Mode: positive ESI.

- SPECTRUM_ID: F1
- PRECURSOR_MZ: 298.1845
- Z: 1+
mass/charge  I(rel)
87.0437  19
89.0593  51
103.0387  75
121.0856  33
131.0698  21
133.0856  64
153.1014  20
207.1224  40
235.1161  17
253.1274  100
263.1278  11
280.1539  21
Composition C12H28NO7+; not identified further. Class: Carboxylic acids and derivatives. RT 2.4 min.
Peak assignments: 87.0437: C4H7O2+; 89.0593: C4H9O2+; 103.0387: C4H7O3+; 121.0856: C5H13O3+; 131.0698: C6H11O3+; 133.0856: C6H13O3+; 207.1224: C9H19O5+; 235.1161: C10H19O6+; 253.1274: C10H21O7+

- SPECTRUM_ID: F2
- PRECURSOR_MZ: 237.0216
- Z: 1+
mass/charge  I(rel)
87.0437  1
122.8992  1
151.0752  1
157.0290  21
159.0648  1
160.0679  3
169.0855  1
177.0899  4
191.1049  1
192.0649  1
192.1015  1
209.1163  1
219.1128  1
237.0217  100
Ion C6H14NaO4S2+, likely [M+Na]+ of C6H14O4S2; structure open. Class: Sulfonyls. This ion alone may not settle the call. RT 2.4 min.
Peak assignments: 87.0437: C4H7O2+; 157.0290: C5H10NaO2S+; 237.0217: precursor

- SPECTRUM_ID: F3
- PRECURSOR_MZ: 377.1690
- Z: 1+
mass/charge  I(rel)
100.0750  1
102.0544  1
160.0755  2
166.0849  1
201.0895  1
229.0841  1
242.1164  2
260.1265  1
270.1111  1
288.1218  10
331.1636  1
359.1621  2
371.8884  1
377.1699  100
Tentative composition C19H25N2O6+. RT 2.7 min.
Peak assignments: 100.0750: C5H10NO+; 102.0544: C4H8NO2+; 160.0755: C10H10NO+; 166.0849: C9H12NO2+; 201.0895: C13H13O2+; 229.0841: C14H13O3+; 242.1164: C15H16NO2+; 260.1265: C15H18NO3+; 270.1111: C16H16NO3+; 288.1218: C16H18NO4+; 331.1636: C18H23N2O4+; 377.1699: precursor
Possible structures for C19H24N2O6 [M+H]+ (probability): COC(=O)CNC(=O)c1cn(CC(C)C)c(=O)c2cc(OC)c(OC)cc12 (7%); O=C(O)CCNC(=O)c1ccc(C(=O)N2CC3CC(O)C(O)CC3C2)cc1 (in silico) (4%); none of these (89%)

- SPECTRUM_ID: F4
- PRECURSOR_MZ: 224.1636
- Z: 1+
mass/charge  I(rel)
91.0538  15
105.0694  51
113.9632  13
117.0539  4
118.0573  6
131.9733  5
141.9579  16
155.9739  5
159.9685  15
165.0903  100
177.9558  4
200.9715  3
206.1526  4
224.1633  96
Composition C13H22NO2+; not identified further. RT 2.8 min.
Peak assignments: 91.0538: C7H7+; 105.0694: C8H9+; 165.0903: C10H13O2+; 224.1633: precursor

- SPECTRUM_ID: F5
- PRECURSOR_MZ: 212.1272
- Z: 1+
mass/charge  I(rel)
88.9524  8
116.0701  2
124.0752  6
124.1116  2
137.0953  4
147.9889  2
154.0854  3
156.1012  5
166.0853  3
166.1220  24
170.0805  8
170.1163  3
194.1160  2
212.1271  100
Composition C11H18NO3+; not identified further. Class: Carboxylic acids and derivatives. RT 2.9 min.
Peak assignments: 116.0701: C5H10NO2+; 124.0752: C7H10NO+; 124.1116: C8H14N+; 137.0953: C9H13O+; 154.0854: C8H12NO2+; 156.1012: C8H14NO2+; 166.0853: C9H12NO2+; 166.1220: C10H16NO+; 170.0805: C8H12NO3+; 170.1163: C9H16NO2+; 194.1160: C11H16NO2+; 212.1271: precursor
Possible structures for C11H17NO3 [M+H]+ (probability): 2-[(5,5-dimethyl-3-oxocyclohexen-1-yl)amino]propanoic acid, CC(NC1=CC(=O)CC(C)(C)C1)C(=O)O (19%); 2-(3-oxo-2-azaspiro[4.5]decan-2-yl)acetic acid, O=C(O)CN1CC2(CCCCC2)CC1=O (3%); none of these (78%)

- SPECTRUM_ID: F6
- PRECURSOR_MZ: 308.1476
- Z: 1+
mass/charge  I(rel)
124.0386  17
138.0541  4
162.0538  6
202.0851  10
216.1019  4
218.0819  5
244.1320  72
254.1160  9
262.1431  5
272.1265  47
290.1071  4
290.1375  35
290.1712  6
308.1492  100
Ion C16H22NO5+, likely [M+H]+ of C16H21NO5; structure open. RT 3.1 min.
Peak assignments: 124.0386: C6H6NO2+; 138.0541: C7H8NO2+; 162.0538: C9H8NO2+; 202.0851: C12H12NO2+; 216.1019: C13H14NO2+; 244.1320: C15H18NO2+; 254.1160: C16H16NO2+; 262.1431: C15H20NO3+; 272.1265: C16H18NO3+; 290.1375: C16H20NO4+; 308.1492: precursor

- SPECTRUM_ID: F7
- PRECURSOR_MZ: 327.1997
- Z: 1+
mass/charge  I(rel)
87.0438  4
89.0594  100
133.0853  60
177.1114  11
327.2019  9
Composition C14H31O8+; not identified further. Class: Organooxygen compounds. RT 3.2 min.
Peak assignments: 89.0594: C4H9O2+; 133.0853: C6H13O3+; 177.1114: C8H17O4+; 327.2019: precursor

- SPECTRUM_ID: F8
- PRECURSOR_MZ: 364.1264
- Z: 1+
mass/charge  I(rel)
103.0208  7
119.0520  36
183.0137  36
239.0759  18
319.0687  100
Unknown. RT 3.3 min.

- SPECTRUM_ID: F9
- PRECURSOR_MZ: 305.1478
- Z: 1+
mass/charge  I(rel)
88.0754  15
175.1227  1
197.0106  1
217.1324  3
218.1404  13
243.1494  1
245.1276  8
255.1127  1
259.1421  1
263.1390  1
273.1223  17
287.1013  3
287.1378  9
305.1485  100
Tentative composition C16H21N2O4+. RT 3.3 min.
Peak assignments: 88.0754: C4H10NO+; 175.1227: C11H15N2+; 217.1324: C13H17N2O+; 218.1404: C13H18N2O+•; 245.1276: C14H17N2O2+; 255.1127: C15H15N2O2+; 259.1421: C15H19N2O2+; 273.1223: C15H17N2O3+; 287.1378: C16H19N2O3+; 305.1485: precursor
Possible structures for C16H20N2O4 [M+H]+ (probability): Tomaymycin, CC=C1CC2C(OC)Nc3cc(O)c(OC)cc3C(=O)N2C1 (36%); none of these (64%)

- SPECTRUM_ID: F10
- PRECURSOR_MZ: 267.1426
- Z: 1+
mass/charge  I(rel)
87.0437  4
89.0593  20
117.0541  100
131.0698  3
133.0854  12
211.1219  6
Composition C11H23O7+; not identified further. Class: Carboxylic acids and derivatives. RT 3.3 min.
Peak assignments: 89.0593: C4H9O2+; 117.0541: C5H9O3+; 133.0854: C6H13O3+

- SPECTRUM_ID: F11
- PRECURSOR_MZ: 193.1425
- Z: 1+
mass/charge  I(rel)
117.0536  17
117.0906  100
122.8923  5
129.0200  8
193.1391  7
Ion C9H21O4+, likely [M+H]+ of C9H20O4; structure open. Class: Organooxygen compounds. RT 3.3 min.
Peak assignments: 117.0906: C6H13O2+

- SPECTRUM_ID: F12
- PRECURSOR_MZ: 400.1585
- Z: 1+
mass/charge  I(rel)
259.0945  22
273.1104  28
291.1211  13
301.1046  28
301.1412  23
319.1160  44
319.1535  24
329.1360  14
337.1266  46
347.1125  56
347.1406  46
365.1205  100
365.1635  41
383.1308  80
Ion C18H26NO9+, likely [M+NH4]+ of C18H22O9; structure open. RT 3.4 min.
Peak assignments: 259.0945: C15H15O4+; 273.1104: C16H17O4+; 291.1211: C16H19O5+; 301.1046: C17H17O5+; 319.1160: C17H19O6+; 337.1266: C17H21O7+; 365.1205: C18H21O8+; 383.1308: C18H23O9+

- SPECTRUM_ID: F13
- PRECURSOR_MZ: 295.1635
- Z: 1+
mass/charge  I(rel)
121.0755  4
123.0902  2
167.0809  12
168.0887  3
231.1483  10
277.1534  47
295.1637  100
Ion C15H23N2O4+, likely [M+H]+ of C15H22N2O4; structure open. RT 3.4 min.
Peak assignments: 121.0755: C7H9N2+; 167.0809: C8H11N2O2+; 231.1483: C14H19N2O+; 277.1534: C15H21N2O3+; 295.1637: precursor

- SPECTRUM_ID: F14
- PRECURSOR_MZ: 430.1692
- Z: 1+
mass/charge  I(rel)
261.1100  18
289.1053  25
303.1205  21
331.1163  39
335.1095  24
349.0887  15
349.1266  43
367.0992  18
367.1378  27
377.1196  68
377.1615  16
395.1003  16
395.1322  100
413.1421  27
Ion C19H28NO10+, likely [M+NH4]+ of C19H24O10; structure open. RT 3.4 min.
Peak assignments: 261.1100: C15H17O4+; 289.1053: C16H17O5+; 303.1205: C17H19O5+; 331.1163: C18H19O6+; 349.1266: C18H21O7+; 367.1378: C18H23O8+; 395.1322: C19H23O9+; 413.1421: C19H25O10+

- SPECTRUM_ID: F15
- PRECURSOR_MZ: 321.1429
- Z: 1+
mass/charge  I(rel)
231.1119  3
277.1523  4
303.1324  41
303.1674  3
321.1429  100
Tentative composition C16H21N2O5+. RT 3.4 min.
Peak assignments: 231.1119: C13H15N2O2+; 277.1523: C15H21N2O3+; 303.1324: C16H19N2O4+; 321.1429: precursor
Possible structures for C16H20N2O5 [M+H]+ (probability): Cc1ncc(CO)c(Cc2nc(C)c(O)c(CO)c2CO)c1O (32%); Cc1ncc(CO)c(CO)c1Oc1c(C)ncc(CO)c1CO (4%); none of these (64%)

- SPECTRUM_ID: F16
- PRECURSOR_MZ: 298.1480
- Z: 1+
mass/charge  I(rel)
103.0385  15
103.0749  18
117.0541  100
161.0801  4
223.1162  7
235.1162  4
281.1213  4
Composition C11H24NO8+; not identified further. Class: Carboxylic acids and derivatives. RT 3.5 min.
Peak assignments: 103.0385: C4H7O3+; 103.0749: C5H11O2+; 117.0541: C5H9O3+; 223.1162: C9H19O6+; 281.1213: C11H21O8+

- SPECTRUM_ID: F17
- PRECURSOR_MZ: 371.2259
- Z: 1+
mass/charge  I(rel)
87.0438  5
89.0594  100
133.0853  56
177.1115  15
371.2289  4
[M+H]+ of C16H34O9: Octaethylene glycol, OCCOCCOCCOCCOCCOCCOCCOCCO. Class: Organooxygen compounds. RT 3.5 min.
Peak assignments: 87.0438: C4H7O2+; 89.0594: C4H9O2+; 133.0853: C6H13O3+; 177.1115: C8H17O4+; 371.2289: precursor
Possible structures for C16H34O9 [M+H]+ (probability): Octaethylene glycol, OCCOCCOCCOCCOCCOCCOCCOCCO (92%); none of these (8%)

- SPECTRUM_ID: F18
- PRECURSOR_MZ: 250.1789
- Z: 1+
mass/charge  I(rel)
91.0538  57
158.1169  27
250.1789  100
Composition C15H24NO2+; not identified further. RT 3.6 min.
Peak assignments: 91.0538: C7H7+; 158.1169: C8H16NO2+; 250.1789: precursor

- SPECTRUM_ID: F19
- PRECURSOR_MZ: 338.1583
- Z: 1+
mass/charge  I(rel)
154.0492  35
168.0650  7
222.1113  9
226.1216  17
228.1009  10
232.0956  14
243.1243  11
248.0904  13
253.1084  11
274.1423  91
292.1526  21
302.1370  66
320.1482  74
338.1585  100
Ion C17H24NO6+, likely [M+H]+ of C17H23NO6; structure open. RT 3.7 min.
Peak assignments: 154.0492: C7H8NO3+; 168.0650: C8H10NO3+; 222.1113: C12H16NO3+; 226.1216: C15H16NO+; 228.1009: C14H14NO2+; 232.0956: C13H14NO3+; 243.1243: C15H17NO2+•; 248.0904: C13H14NO4+; 253.1084: C16H15NO2+•; 274.1423: C16H20NO3+; 292.1526: C16H22NO4+; 302.1370: C17H20NO4+; 320.1482: C17H22NO5+; 338.1585: precursor

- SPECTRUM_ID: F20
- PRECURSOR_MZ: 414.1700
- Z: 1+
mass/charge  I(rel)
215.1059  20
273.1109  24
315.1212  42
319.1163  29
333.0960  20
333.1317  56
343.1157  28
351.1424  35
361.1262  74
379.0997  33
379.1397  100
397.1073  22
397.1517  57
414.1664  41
Unassigned. RT 3.7 min.

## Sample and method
Source given for the study: environmental samples
Instrument: Q Exactive
Study design: Non-targeted LC-MS/MS of dissolved organic matter extracted from Amazon rain-forest soil water. Samples appear to be taken at several sites, replicate plots and depths or times, alongside blanks and QC runs.
This injection: extract: solid phase extraction (PPL), methanol; material: soil dissolved organic matter; setting: Amazon rain-forest soil; method: C18 reverse phase, positive mode, Q Exactive
Study: Soil DOM
